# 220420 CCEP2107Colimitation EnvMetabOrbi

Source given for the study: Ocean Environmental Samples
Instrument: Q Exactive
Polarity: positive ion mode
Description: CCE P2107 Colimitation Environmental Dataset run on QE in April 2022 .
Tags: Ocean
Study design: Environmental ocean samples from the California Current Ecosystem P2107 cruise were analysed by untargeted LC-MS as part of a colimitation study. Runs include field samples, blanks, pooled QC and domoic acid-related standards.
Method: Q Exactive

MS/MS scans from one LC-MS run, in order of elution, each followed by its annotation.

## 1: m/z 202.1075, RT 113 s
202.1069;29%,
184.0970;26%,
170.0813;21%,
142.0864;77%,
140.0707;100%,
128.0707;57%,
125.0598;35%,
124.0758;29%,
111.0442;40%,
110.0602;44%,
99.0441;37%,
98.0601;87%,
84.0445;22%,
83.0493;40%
Ion formula C9H16NO4+; adduct and structure open. Possibly formed in the source.
Peak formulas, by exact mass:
  m/z 83.0493 C5H7O+ (C4H9NO3 lost)
  m/z 84.0445 C4H6NO+ (C5H10O3 lost)
  m/z 98.0601 C5H8NO+ (C4H8O3 lost)
  m/z 99.0441 C5H7O2+ (C4H9NO2 lost)
  m/z 110.0602 C6H8NO+ (C3H8O3 lost)
  m/z 111.0442 C6H7O2+ (C3H9NO2 lost)
  m/z 124.0758 C7H10NO+ (C2H6O3 lost)
  m/z 125.0598 C7H9O2+ (C2H7NO2 lost)
  m/z 128.0707 C6H10NO2+ (C3H6O2 lost)
  m/z 140.0707 C7H10NO2+ (C2H6O2 lost)
  m/z 142.0864 C7H12NO2+ (C2H4O2 lost)
  m/z 170.0813 C8H12NO3+ (CH4O lost)
  m/z 184.0970 C9H14NO3+ (H2O lost)
  m/z 202.1069 precursor

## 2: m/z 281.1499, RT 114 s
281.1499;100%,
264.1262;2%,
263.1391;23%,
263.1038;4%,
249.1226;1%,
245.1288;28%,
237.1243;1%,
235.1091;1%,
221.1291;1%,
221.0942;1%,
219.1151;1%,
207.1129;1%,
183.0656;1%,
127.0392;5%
Ion formula C14H21N2O4+; adduct and structure open.
Peak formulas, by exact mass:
  m/z 127.0392 C6H7O3+ (C8H14N2O lost)
  m/z 183.0656 C9H11O4+ (C5H10N2 lost)
  m/z 207.1129 C11H15N2O2+ (C3H6O2 lost)
  m/z 221.1291 C12H17N2O2+ (C2H4O2 lost)
  m/z 245.1288 C14H17N2O2+ (2 H2O lost)
  m/z 249.1226 C13H17N2O3+ (CH4O lost)
  m/z 263.1391 C14H19N2O3+ (H2O lost)
  m/z 281.1499 precursor
Chance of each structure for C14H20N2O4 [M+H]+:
  NCCCC(NC(Cc1ccccc1)C(=O)O)C(=O)O, p=16%
  2,5-bis(propylamino)terephthalic acid, CCCNc1cc(C(=O)O)c(NCCC)cc1C(=O)O, p=9%
  not listed, p=75%

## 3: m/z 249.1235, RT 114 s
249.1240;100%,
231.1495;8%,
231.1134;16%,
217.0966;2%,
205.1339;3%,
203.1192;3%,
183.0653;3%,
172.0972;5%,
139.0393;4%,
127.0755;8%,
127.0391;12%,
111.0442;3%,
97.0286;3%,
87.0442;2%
Ion formula C13H17N2O3+; adduct and structure open.
Peak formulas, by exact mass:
  m/z 87.0442 C4H7O2+ (C9H10N2O lost)
  m/z 97.0286 C5H5O2+ (C8H12N2O lost)
  m/z 111.0442 C6H7O2+ (C7H10N2O lost)
  m/z 127.0391 C6H7O3+ (C7H10N2 lost)
  m/z 127.0755 C7H11O2+ (C6H6N2O lost)
  m/z 139.0393 C7H7O3+ (C6H10N2 lost)
  m/z 172.0972 C8H14NO3+ (C5H3N lost)
  m/z 205.1339 C12H17N2O+ (CO2 lost)
  m/z 217.0966 C12H13N2O2+ (CH4O lost)
  m/z 231.1134 C13H15N2O2+ (H2O lost)
  m/z 249.1240 precursor

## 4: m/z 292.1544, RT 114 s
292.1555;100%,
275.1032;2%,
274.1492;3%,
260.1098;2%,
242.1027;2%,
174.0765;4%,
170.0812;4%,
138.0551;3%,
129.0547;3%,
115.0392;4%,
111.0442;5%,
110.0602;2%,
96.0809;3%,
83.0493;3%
Ion formula C16H22NO4+; adduct and structure open.
Peak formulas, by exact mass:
  m/z 83.0493 C5H7O+
  m/z 96.0809 C6H10N+ (C10H12O4 lost)
  m/z 110.0602 C6H8NO+ (C10H14O3 lost)
  m/z 111.0442 C6H7O2+ (C10H15NO2 lost)
  m/z 115.0392 C5H7O3+ (C11H15NO lost)
  m/z 129.0547 C6H9O3+ (C10H13NO lost)
  m/z 138.0551 C7H8NO2+ (C9H14O2 lost)
  m/z 170.0812 C8H12NO3+ (C8H10O lost)
  m/z 174.0765 C7H12NO4+ (C9H10 lost)
  m/z 292.1555 precursor

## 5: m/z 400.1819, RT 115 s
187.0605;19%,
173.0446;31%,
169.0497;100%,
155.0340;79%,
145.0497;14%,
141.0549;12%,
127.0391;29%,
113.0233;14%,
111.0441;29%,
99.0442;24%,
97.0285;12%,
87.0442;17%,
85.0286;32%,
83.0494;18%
Ion C15H30NO11+, likely [M+NH4]+ of C15H26O11; structure open. Class: Organooxygen compounds.
Peak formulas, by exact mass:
  m/z 83.0494 C5H7O+
  m/z 85.0286 C4H5O2+
  m/z 87.0442 C4H7O2+
  m/z 97.0285 C5H5O2+
  m/z 99.0442 C5H7O2+
  m/z 111.0441 C6H7O2+
  m/z 113.0233 C5H5O3+
  m/z 127.0391 C6H7O3+
  m/z 141.0549 C7H9O3+
  m/z 145.0497 C6H9O4+
  m/z 155.0340 C7H7O4+
  m/z 169.0497 C8H9O4+
  m/z 173.0446 C7H9O5+
  m/z 187.0605 C8H11O5+

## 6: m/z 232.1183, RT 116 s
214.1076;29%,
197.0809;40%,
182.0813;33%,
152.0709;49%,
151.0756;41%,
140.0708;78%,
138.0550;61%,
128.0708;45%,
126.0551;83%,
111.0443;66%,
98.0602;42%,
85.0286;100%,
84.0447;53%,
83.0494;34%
Ion formula C10H18NO5+; adduct and structure open.
Peak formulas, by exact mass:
  m/z 83.0494 C5H7O+ (C5H11NO4 lost)
  m/z 84.0447 C4H6NO+ (C6H12O4 lost)
  m/z 85.0286 C4H5O2+ (C6H13NO3 lost)
  m/z 98.0602 C5H8NO+ (C5H10O4 lost)
  m/z 111.0443 C6H7O2+ (C4H11NO3 lost)
  m/z 126.0551 C6H8NO2+ (C4H10O3 lost)
  m/z 128.0708 C6H10NO2+ (C4H8O3 lost)
  m/z 138.0550 C7H8NO2+ (C3H10O3 lost)
  m/z 140.0708 C7H10NO2+ (C3H8O3 lost)
  m/z 151.0756 C9H11O2+ (CH7NO3 lost)
  m/z 152.0709 C8H10NO2+ (C2H8O3 lost)
  m/z 182.0813 C9H12NO3+ (CH6O2 lost)
  m/z 197.0809 C10H13O4+ (H2O + NH3 lost)
  m/z 214.1076 C10H16NO4+ (H2O lost)

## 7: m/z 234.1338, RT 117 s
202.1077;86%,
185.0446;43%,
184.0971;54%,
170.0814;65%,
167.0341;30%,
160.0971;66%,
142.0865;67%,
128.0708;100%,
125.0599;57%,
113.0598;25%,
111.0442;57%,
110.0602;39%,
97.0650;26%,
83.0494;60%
Ion formula C10H20NO5+; adduct and structure open.
Peak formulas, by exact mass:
  m/z 83.0494 C5H7O+ (C5H13NO4 lost)
  m/z 97.0650 C6H9O+ (C4H11NO4 lost)
  m/z 110.0602 C6H8NO+ (C4H12O4 lost)
  m/z 111.0442 C6H7O2+ (C4H13NO3 lost)
  m/z 113.0598 C6H9O2+ (C4H11NO3 lost)
  m/z 125.0599 C7H9O2+ (C3H11NO3 lost)
  m/z 128.0708 C6H10NO2+ (C4H10O3 lost)
  m/z 142.0865 C7H12NO2+ (C3H8O3 lost)
  m/z 160.0971 C7H14NO3+ (C3H6O2 lost)
  m/z 170.0814 C8H12NO3+ (C2H8O2 lost)
  m/z 184.0971 C9H14NO3+ (CH6O2 lost)
  m/z 202.1077 C9H16NO4+ (CH4O lost)

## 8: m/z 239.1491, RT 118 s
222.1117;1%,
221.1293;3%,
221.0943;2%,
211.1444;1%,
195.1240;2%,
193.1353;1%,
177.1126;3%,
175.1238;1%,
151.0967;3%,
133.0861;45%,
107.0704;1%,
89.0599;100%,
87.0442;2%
Ion formula C10H23O6+; adduct and structure open. Class: Organooxygen compounds. Possibly formed in the source.
Peak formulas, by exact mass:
  m/z 89.0599 C4H9O2+ (C6H14O4 lost)
  m/z 133.0861 C6H13O3+ (C4H10O3 lost)

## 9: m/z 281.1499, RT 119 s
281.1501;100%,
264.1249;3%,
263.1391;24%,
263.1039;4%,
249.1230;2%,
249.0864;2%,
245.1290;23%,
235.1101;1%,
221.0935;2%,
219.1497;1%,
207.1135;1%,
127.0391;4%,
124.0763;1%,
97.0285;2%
Ion formula C14H21N2O4+; adduct and structure open.
Peak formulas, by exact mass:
  m/z 97.0285 C5H5O2+ (C9H16N2O2 lost)
  m/z 124.0763 C7H10NO+ (C7H11NO3 lost)
  m/z 127.0391 C6H7O3+ (C8H14N2O lost)
  m/z 207.1135 C11H15N2O2+ (C3H6O2 lost)
  m/z 219.1497 C13H19N2O+ (CH2O3 lost)
  m/z 245.1290 C14H17N2O2+ (2 H2O lost)
  m/z 249.1230 C13H17N2O3+ (CH4O lost)
  m/z 263.1391 C14H19N2O3+ (H2O lost)
  m/z 281.1501 precursor
Chance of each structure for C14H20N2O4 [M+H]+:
  NCCCC(NC(Cc1ccccc1)C(=O)O)C(=O)O, p=15%
  2,5-bis(propylamino)terephthalic acid, CCCNc1cc(C(=O)O)c(NCCC)cc1C(=O)O, p=9%
  not listed, p=76%

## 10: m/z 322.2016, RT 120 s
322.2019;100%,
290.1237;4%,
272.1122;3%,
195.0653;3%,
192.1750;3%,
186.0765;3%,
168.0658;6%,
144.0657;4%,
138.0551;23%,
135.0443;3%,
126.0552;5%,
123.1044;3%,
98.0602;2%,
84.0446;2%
Ion formula C18H28NO4+; adduct and structure open.
Peak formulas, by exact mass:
  m/z 84.0446 C4H6NO+
  m/z 98.0602 C5H8NO+
  m/z 126.0552 C6H8NO2+ (C12H20O2 lost)
  m/z 135.0443 C8H7O2+ (C10H21NO2 lost)
  m/z 138.0551 C7H8NO2+ (C11H20O2 lost)
  m/z 144.0657 C6H10NO3+ (C12H18O lost)
  m/z 168.0658 C8H10NO3+ (C10H18O lost)
  m/z 186.0765 C8H12NO4+ (C10H16 lost)
  m/z 192.1750 C13H22N+ (C5H6O4 lost)
  m/z 195.0653 C10H11O4+ (C8H17N lost)
  m/z 322.2019 precursor

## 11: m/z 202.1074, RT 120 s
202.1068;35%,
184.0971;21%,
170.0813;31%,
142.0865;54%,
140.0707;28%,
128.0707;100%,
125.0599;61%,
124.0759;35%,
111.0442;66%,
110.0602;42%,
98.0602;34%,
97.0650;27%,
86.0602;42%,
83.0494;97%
Ion formula C9H16NO4+; adduct and structure open. Possibly formed in the source.
Peak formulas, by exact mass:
  m/z 83.0494 C5H7O+ (C4H9NO3 lost)
  m/z 86.0602 C4H8NO+ (C5H8O3 lost)
  m/z 97.0650 C6H9O+ (C3H7NO3 lost)
  m/z 98.0602 C5H8NO+ (C4H8O3 lost)
  m/z 110.0602 C6H8NO+ (C3H8O3 lost)
  m/z 111.0442 C6H7O2+ (C3H9NO2 lost)
  m/z 124.0759 C7H10NO+ (C2H6O3 lost)
  m/z 125.0599 C7H9O2+ (C2H7NO2 lost)
  m/z 128.0707 C6H10NO2+ (C3H6O2 lost)
  m/z 140.0707 C7H10NO2+ (C2H6O2 lost)
  m/z 142.0865 C7H12NO2+ (C2H4O2 lost)
  m/z 170.0813 C8H12NO3+ (CH4O lost)
  m/z 184.0971 C9H14NO3+ (H2O lost)
  m/z 202.1068 precursor

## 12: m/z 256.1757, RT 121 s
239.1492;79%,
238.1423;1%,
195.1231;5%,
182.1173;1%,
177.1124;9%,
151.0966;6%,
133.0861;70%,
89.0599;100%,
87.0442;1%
pentaethylene glycol, OCCOCCOCCOCCOCCO; C10H22O6, [M+NH4]+. No standard was run.
Peak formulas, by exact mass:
  m/z 89.0599 C4H9O2+ (piece *CCOCCO)
  m/z 133.0861 C6H13O3+ (piece *CCOCCOCCO)
  m/z 151.0966 C6H15O4+ (piece *OCCOCCOCCO)
  m/z 177.1124 C8H17O4+ (piece *CCOCCOCCOCCO)
  m/z 195.1231 C8H19O5+ (piece *OCCOCCOCCOCCO)
  m/z 239.1492 C10H23O6+ (NH3 lost)
Chance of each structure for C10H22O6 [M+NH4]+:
  pentaethylene glycol, OCCOCCOCCOCCOCCO, p=91%
  not listed, p=9%

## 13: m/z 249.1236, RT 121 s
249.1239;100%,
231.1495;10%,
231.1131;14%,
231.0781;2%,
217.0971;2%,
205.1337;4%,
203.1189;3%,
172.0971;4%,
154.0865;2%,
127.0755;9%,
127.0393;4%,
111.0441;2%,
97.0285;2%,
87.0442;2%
Ion formula C13H17N2O3+; adduct and structure open.
Peak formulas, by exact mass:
  m/z 87.0442 C4H7O2+ (C9H10N2O lost)
  m/z 97.0285 C5H5O2+ (C8H12N2O lost)
  m/z 111.0441 C6H7O2+ (C7H10N2O lost)
  m/z 127.0393 C6H7O3+ (C7H10N2 lost)
  m/z 127.0755 C7H11O2+ (C6H6N2O lost)
  m/z 154.0865 C8H12NO2+ (C5H5NO lost)
  m/z 172.0971 C8H14NO3+ (C5H3N lost)
  m/z 203.1189 C12H15N2O+ (CH2O2 lost)
  m/z 205.1337 C12H17N2O+ (CO2 lost)
  m/z 217.0971 C12H13N2O2+ (CH4O lost)
  m/z 231.1131 C13H15N2O2+ (H2O lost)
  m/z 249.1239 precursor

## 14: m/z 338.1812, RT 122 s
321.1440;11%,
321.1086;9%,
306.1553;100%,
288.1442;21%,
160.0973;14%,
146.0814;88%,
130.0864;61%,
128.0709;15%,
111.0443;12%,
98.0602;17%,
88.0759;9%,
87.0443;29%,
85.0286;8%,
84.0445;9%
Ion C14H28NO8+, likely [M+H]+ of C14H27NO8; structure open.
Peak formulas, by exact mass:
  m/z 84.0445 C4H6NO+
  m/z 85.0286 C4H5O2+
  m/z 87.0443 C4H7O2+
  m/z 88.0759 C4H10NO+
  m/z 98.0602 C5H8NO+
  m/z 111.0443 C6H7O2+
  m/z 128.0709 C6H10NO2+
  m/z 130.0864 C6H12NO2+
  m/z 146.0814 C6H12NO3+ (C8H16O5 lost)
  m/z 160.0973 C7H14NO3+ (C7H14O5 lost)
  m/z 288.1442 C13H22NO6+ (CH6O2 lost)
  m/z 306.1553 C13H24NO7+ (CH4O lost)

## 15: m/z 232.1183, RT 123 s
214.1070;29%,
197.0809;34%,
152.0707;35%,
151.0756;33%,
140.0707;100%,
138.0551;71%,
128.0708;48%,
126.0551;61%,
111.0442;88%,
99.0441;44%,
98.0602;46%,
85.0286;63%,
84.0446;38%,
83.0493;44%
Ion formula C10H18NO5+; adduct and structure open.
Peak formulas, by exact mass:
  m/z 83.0493 C5H7O+ (C5H11NO4 lost)
  m/z 84.0446 C4H6NO+ (C6H12O4 lost)
  m/z 85.0286 C4H5O2+ (C6H13NO3 lost)
  m/z 98.0602 C5H8NO+ (C5H10O4 lost)
  m/z 99.0441 C5H7O2+ (C5H11NO3 lost)
  m/z 111.0442 C6H7O2+ (C4H11NO3 lost)
  m/z 126.0551 C6H8NO2+ (C4H10O3 lost)
  m/z 128.0708 C6H10NO2+ (C4H8O3 lost)
  m/z 138.0551 C7H8NO2+ (C3H10O3 lost)
  m/z 140.0707 C7H10NO2+ (C3H8O3 lost)
  m/z 151.0756 C9H11O2+ (CH7NO3 lost)
  m/z 152.0707 C8H10NO2+ (C2H8O3 lost)
  m/z 197.0809 C10H13O4+ (H2O + NH3 lost)
  m/z 214.1070 C10H16NO4+ (H2O lost)

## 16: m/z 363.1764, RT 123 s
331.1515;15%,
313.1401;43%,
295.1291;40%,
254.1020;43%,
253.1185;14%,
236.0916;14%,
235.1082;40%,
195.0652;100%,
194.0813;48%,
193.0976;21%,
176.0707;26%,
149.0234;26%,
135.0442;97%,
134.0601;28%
Ion C15H27N2O8+, likely [M+H]+ of C15H26N2O8; structure open. Class: Organooxygen compounds.
Peak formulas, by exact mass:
  m/z 134.0601 C8H8NO+
  m/z 135.0442 C8H7O2+
  m/z 149.0234 C8H5O3+
  m/z 176.0707 C10H10NO2+ (C5H17NO6 lost)
  m/z 193.0976 C10H13N2O2+ (C5H14O6 lost)
  m/z 194.0813 C10H12NO3+ (C5H15NO5 lost)
  m/z 195.0652 C10H11O4+ (C5H16N2O4 lost)
  m/z 235.1082 C12H15N2O3+ (C3H12O5 lost)
  m/z 236.0916 C12H14NO4+ (C3H13NO4 lost)
  m/z 253.1185 C12H17N2O4+ (C3H10O4 lost)
  m/z 254.1020 C12H16NO5+ (C3H11NO3 lost)
  m/z 295.1291 C14H19N2O5+ (CH8O3 lost)
  m/z 313.1401 C14H21N2O6+ (CH6O2 lost)
Chance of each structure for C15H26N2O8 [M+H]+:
  COC(=O)C1(OC)CC(O)C(NC(C)=O)C(C(NC(C)=O)C(C)O)O1 (in silico), p=14%
  not listed, p=86%

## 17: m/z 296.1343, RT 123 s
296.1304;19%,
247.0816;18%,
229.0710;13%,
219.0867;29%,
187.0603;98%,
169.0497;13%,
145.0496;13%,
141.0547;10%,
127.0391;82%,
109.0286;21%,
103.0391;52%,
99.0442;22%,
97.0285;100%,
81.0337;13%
Ion C11H22NO8+, likely [M+NH4]+ of C11H18O8; structure open.
Peak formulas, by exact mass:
  m/z 81.0337 C5H5O+
  m/z 97.0285 C5H5O2+ (C6H17NO6 lost)
  m/z 99.0442 C5H7O2+ (C6H15NO6 lost)
  m/z 103.0391 C4H7O3+ (C7H15NO5 lost)
  m/z 109.0286 C6H5O2+ (C5H17NO6 lost)
  m/z 127.0391 C6H7O3+ (C5H15NO5 lost)
  m/z 141.0547 C7H9O3+ (C4H13NO5 lost)
  m/z 145.0496 C6H9O4+ (C5H13NO4 lost)
  m/z 169.0497 C8H9O4+ (C3H13NO4 lost)
  m/z 187.0603 C8H11O5+ (C3H11NO3 lost)
  m/z 219.0867 C9H15O6+ (C2H7NO2 lost)
  m/z 229.0710 C10H13O6+ (CH9NO2 lost)
  m/z 247.0816 C10H15O7+ (CH7NO lost)

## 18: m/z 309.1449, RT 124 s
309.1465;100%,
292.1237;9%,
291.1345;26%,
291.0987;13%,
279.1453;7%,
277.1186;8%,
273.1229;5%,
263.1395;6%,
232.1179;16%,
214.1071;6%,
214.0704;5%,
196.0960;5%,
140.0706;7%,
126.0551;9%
Ion formula C15H21N2O5+; adduct and structure open.
Peak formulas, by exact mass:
  m/z 126.0551 C6H8NO2+ (C9H13NO3 lost)
  m/z 140.0706 C7H10NO2+ (C8H11NO3 lost)
  m/z 214.0704 C9H12NO5+ (C6H9N lost)
  m/z 214.1071 C10H16NO4+ (C5H5NO lost)
  m/z 232.1179 C10H18NO5+ (C5H3N lost)
  m/z 263.1395 C14H19N2O3+ (CH2O2 lost)
  m/z 273.1229 C15H17N2O3+ (2 H2O lost)
  m/z 277.1186 C14H17N2O4+ (CH4O lost)
  m/z 291.1345 C15H19N2O4+ (H2O lost)
  m/z 309.1465 precursor

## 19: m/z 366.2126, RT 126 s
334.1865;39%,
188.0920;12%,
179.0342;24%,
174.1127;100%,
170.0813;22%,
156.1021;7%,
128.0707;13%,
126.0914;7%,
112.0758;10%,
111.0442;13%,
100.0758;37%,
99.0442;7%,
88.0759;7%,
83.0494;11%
Ion C16H32NO8+, likely [M+H]+ of C16H31NO8; structure open. Class: Organooxygen compounds.
Peak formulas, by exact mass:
  m/z 83.0494 C5H7O+
  m/z 88.0759 C4H10NO+
  m/z 99.0442 C5H7O2+
  m/z 100.0758 C5H10NO+
  m/z 111.0442 C6H7O2+
  m/z 112.0758 C6H10NO+
  m/z 126.0914 C7H12NO+
  m/z 128.0707 C6H10NO2+
  m/z 156.1021 C8H14NO2+
  m/z 170.0813 C8H12NO3+ (C8H20O5 lost)
  m/z 174.1127 C8H16NO3+ (C8H16O5 lost)
  m/z 179.0342 C9H7O4+ (C7H25NO4 lost)
  m/z 188.0920 C8H14NO4+ (C8H18O4 lost)
  m/z 334.1865 C15H28NO7+ (CH4O lost)

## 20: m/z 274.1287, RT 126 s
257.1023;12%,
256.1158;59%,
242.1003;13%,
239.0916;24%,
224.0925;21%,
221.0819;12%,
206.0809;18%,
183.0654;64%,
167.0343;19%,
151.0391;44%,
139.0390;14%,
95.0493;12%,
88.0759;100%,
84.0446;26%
Ion formula C12H20NO6+; adduct and structure open.
Peak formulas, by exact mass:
  m/z 84.0446 C4H6NO+ (C8H14O5 lost)
  m/z 88.0759 C4H10NO+ (C8H10O5 lost)
  m/z 95.0493 C6H7O+ (C6H13NO5 lost)
  m/z 139.0390 C7H7O3+ (C5H13NO3 lost)
  m/z 183.0654 C9H11O4+ (C3H9NO2 lost)
  m/z 206.0809 C11H12NO3+ (CH8O3 lost)
  m/z 221.0819 C12H13O4+ (2 H2O + NH3 lost)
  m/z 224.0925 C11H14NO4+ (CH6O2 lost)
  m/z 239.0916 C12H15O5+ (H2O + NH3 lost)
  m/z 257.1023 C12H17O6+ (NH3 lost)

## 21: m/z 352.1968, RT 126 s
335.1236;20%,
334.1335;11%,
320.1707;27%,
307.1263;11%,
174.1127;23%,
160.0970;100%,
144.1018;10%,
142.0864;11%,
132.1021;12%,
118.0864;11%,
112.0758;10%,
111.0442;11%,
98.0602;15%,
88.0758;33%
Ion C15H30NO8+, likely [M+H]+ of C15H29NO8; structure open.
Peak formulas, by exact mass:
  m/z 88.0758 C4H10NO+
  m/z 98.0602 C5H8NO+
  m/z 111.0442 C6H7O2+
  m/z 112.0758 C6H10NO+
  m/z 118.0864 C5H12NO2+
  m/z 132.1021 C6H14NO2+
  m/z 142.0864 C7H12NO2+
  m/z 144.1018 C7H14NO2+
  m/z 160.0970 C7H14NO3+ (C8H16O5 lost)
  m/z 174.1127 C8H16NO3+ (C7H14O5 lost)
  m/z 320.1707 C14H26NO7+ (CH4O lost)

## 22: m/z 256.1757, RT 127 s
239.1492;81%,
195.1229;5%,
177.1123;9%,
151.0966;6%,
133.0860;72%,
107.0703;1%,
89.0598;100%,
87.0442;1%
pentaethylene glycol, OCCOCCOCCOCCOCCO; C10H22O6, [M+NH4]+. No standard was run. Class: Organooxygen compounds.
Peak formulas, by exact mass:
  m/z 89.0598 C4H9O2+ (piece *CCOCCO)
  m/z 133.0860 C6H13O3+ (piece *CCOCCOCCO)
  m/z 151.0966 C6H15O4+ (piece *OCCOCCOCCO)
  m/z 177.1123 C8H17O4+ (piece *CCOCCOCCOCCO)
  m/z 195.1229 C8H19O5+ (piece *OCCOCCOCCOCCO)
  m/z 239.1492 C10H23O6+ (NH3 lost)
Chance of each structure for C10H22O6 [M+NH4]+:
  pentaethylene glycol, OCCOCCOCCOCCOCCO, p=91%
  not listed, p=9%

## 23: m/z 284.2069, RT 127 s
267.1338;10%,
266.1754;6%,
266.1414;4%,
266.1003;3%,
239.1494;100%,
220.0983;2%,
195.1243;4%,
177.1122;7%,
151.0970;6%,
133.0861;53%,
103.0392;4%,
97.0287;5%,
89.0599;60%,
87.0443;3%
Ion C12H30NO6+, likely [M+NH4]+ of C12H26O6; structure open.
Peak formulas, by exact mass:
  m/z 89.0599 C4H9O2+ (C8H21NO4 lost)
  m/z 97.0287 C5H5O2+ (C7H25NO4 lost)
  m/z 103.0392 C4H7O3+ (C8H23NO3 lost)
  m/z 133.0861 C6H13O3+ (C6H17NO3 lost)
  m/z 151.0970 C6H15O4+ (C6H15NO2 lost)
  m/z 239.1494 C10H23O6+ (C2H7N lost)
Chance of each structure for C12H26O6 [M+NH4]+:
  3,6,9,12,15-Pentaoxaheptadecan-1-ol, CCOCCOCCOCCOCCOCCO, p=41%
  not listed, p=59%

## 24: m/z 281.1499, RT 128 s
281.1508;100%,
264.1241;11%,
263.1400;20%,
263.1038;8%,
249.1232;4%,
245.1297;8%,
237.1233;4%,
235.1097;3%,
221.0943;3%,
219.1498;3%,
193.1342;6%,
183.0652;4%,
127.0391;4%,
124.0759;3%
Ion formula C14H21N2O4+; adduct and structure open.
Peak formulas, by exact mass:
  m/z 124.0759 C7H10NO+ (C7H11NO3 lost)
  m/z 127.0391 C6H7O3+ (C8H14N2O lost)
  m/z 183.0652 C9H11O4+ (C5H10N2 lost)
  m/z 193.1342 C11H17N2O+ (C3H4O3 lost)
  m/z 219.1498 C13H19N2O+ (CH2O3 lost)
  m/z 237.1233 C12H17N2O3+ (C2H4O lost)
  m/z 245.1297 C14H17N2O2+ (2 H2O lost)
  m/z 249.1232 C13H17N2O3+ (CH4O lost)
  m/z 263.1400 C14H19N2O3+ (H2O lost)
  m/z 264.1241 C14H18NO4+ (NH3 lost)
  m/z 281.1508 precursor

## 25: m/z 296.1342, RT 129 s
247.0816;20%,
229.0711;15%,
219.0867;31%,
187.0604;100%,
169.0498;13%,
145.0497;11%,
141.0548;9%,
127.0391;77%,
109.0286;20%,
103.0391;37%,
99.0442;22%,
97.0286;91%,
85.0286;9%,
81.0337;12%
Ion C11H22NO8+, likely [M+NH4]+ of C11H18O8; structure open.
Peak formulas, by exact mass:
  m/z 81.0337 C5H5O+
  m/z 85.0286 C4H5O2+
  m/z 97.0286 C5H5O2+ (C6H17NO6 lost)
  m/z 99.0442 C5H7O2+ (C6H15NO6 lost)
  m/z 103.0391 C4H7O3+ (C7H15NO5 lost)
  m/z 109.0286 C6H5O2+ (C5H17NO6 lost)
  m/z 127.0391 C6H7O3+ (C5H15NO5 lost)
  m/z 141.0548 C7H9O3+ (C4H13NO5 lost)
  m/z 145.0497 C6H9O4+ (C5H13NO4 lost)
  m/z 169.0498 C8H9O4+ (C3H13NO4 lost)
  m/z 187.0604 C8H11O5+ (C3H11NO3 lost)
  m/z 219.0867 C9H15O6+ (C2H7NO2 lost)
  m/z 229.0711 C10H13O6+ (CH9NO2 lost)
  m/z 247.0816 C10H15O7+ (CH7NO lost)

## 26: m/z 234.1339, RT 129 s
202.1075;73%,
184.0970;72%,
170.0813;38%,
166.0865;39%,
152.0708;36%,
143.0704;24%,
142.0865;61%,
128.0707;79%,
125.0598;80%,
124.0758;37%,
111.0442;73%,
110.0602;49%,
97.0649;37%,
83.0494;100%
Ion formula C10H20NO5+; adduct and structure open.
Peak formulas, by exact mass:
  m/z 83.0494 C5H7O+ (C5H13NO4 lost)
  m/z 97.0649 C6H9O+ (C4H11NO4 lost)
  m/z 110.0602 C6H8NO+ (C4H12O4 lost)
  m/z 111.0442 C6H7O2+ (C4H13NO3 lost)
  m/z 124.0758 C7H10NO+ (C3H10O4 lost)
  m/z 125.0598 C7H9O2+ (C3H11NO3 lost)
  m/z 128.0707 C6H10NO2+ (C4H10O3 lost)
  m/z 142.0865 C7H12NO2+ (C3H8O3 lost)
  m/z 143.0704 C7H11O3+ (C3H9NO2 lost)
  m/z 152.0708 C8H10NO2+ (C2H10O3 lost)
  m/z 166.0865 C9H12NO2+ (CH8O3 lost)
  m/z 170.0813 C8H12NO3+ (C2H8O2 lost)
  m/z 184.0970 C9H14NO3+ (CH6O2 lost)
  m/z 202.1075 C9H16NO4+ (CH4O lost)

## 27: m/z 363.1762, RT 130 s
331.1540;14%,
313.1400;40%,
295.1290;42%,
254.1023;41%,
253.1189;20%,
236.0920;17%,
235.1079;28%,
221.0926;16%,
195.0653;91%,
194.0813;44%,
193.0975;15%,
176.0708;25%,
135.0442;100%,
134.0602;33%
Ion C15H27N2O8+, likely [M+H]+ of C15H26N2O8; structure open.
Peak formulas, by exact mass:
  m/z 134.0602 C8H8NO+
  m/z 135.0442 C8H7O2+
  m/z 176.0708 C10H10NO2+ (C5H17NO6 lost)
  m/z 193.0975 C10H13N2O2+ (C5H14O6 lost)
  m/z 194.0813 C10H12NO3+ (C5H15NO5 lost)
  m/z 195.0653 C10H11O4+ (C5H16N2O4 lost)
  m/z 235.1079 C12H15N2O3+ (C3H12O5 lost)
  m/z 236.0920 C12H14NO4+ (C3H13NO4 lost)
  m/z 253.1189 C12H17N2O4+ (C3H10O4 lost)
  m/z 254.1023 C12H16NO5+ (C3H11NO3 lost)
  m/z 295.1290 C14H19N2O5+ (CH8O3 lost)
  m/z 313.1400 C14H21N2O6+ (CH6O2 lost)
Chance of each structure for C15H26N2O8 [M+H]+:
  COC(=O)C1(OC)CC(O)C(NC(C)=O)C(C(NC(C)=O)C(C)O)O1 (in silico), p=14%
  not listed, p=86%

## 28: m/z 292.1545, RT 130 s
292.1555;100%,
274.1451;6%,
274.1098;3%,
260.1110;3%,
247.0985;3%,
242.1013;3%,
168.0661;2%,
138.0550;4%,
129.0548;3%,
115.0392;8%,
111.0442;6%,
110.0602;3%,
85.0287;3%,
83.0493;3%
Ion formula C16H22NO4+; adduct and structure open.
Peak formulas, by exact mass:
  m/z 83.0493 C5H7O+
  m/z 85.0287 C4H5O2+
  m/z 110.0602 C6H8NO+ (C10H14O3 lost)
  m/z 111.0442 C6H7O2+ (C10H15NO2 lost)
  m/z 115.0392 C5H7O3+ (C11H15NO lost)
  m/z 129.0548 C6H9O3+ (C10H13NO lost)
  m/z 138.0550 C7H8NO2+ (C9H14O2 lost)
  m/z 168.0661 C8H10NO3+ (C8H12O lost)
  m/z 292.1555 precursor

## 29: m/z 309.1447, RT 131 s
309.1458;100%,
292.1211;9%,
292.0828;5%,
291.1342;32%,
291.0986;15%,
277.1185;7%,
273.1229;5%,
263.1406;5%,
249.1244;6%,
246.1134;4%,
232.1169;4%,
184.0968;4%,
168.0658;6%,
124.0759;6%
Ion formula C15H21N2O5+; adduct and structure open.
Peak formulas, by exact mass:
  m/z 124.0759 C7H10NO+ (C8H11NO4 lost)
  m/z 168.0658 C8H10NO3+ (C7H11NO2 lost)
  m/z 184.0968 C9H14NO3+ (C6H7NO2 lost)
  m/z 246.1134 C14H16NO3+ (CH5NO2 lost)
  m/z 249.1244 C13H17N2O3+ (C2H4O2 lost)
  m/z 273.1229 C15H17N2O3+ (2 H2O lost)
  m/z 277.1185 C14H17N2O4+ (CH4O lost)
  m/z 291.1342 C15H19N2O4+ (H2O lost)
  m/z 309.1458 precursor

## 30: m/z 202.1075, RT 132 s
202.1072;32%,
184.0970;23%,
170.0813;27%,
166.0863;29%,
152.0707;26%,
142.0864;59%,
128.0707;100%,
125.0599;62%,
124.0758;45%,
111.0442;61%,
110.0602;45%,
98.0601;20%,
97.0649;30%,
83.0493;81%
Ion formula C9H16NO4+; adduct and structure open. Possibly formed in the source.
Peak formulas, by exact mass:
  m/z 83.0493 C5H7O+ (C4H9NO3 lost)
  m/z 97.0649 C6H9O+ (C3H7NO3 lost)
  m/z 98.0601 C5H8NO+ (C4H8O3 lost)
  m/z 110.0602 C6H8NO+ (C3H8O3 lost)
  m/z 111.0442 C6H7O2+ (C3H9NO2 lost)
  m/z 124.0758 C7H10NO+ (C2H6O3 lost)
  m/z 125.0599 C7H9O2+ (C2H7NO2 lost)
  m/z 128.0707 C6H10NO2+ (C3H6O2 lost)
  m/z 142.0864 C7H12NO2+ (C2H4O2 lost)
  m/z 152.0707 C8H10NO2+ (CH6O2 lost)
  m/z 166.0863 C9H12NO2+ (2 H2O lost)
  m/z 170.0813 C8H12NO3+ (CH4O lost)
  m/z 184.0970 C9H14NO3+ (H2O lost)
  m/z 202.1072 precursor
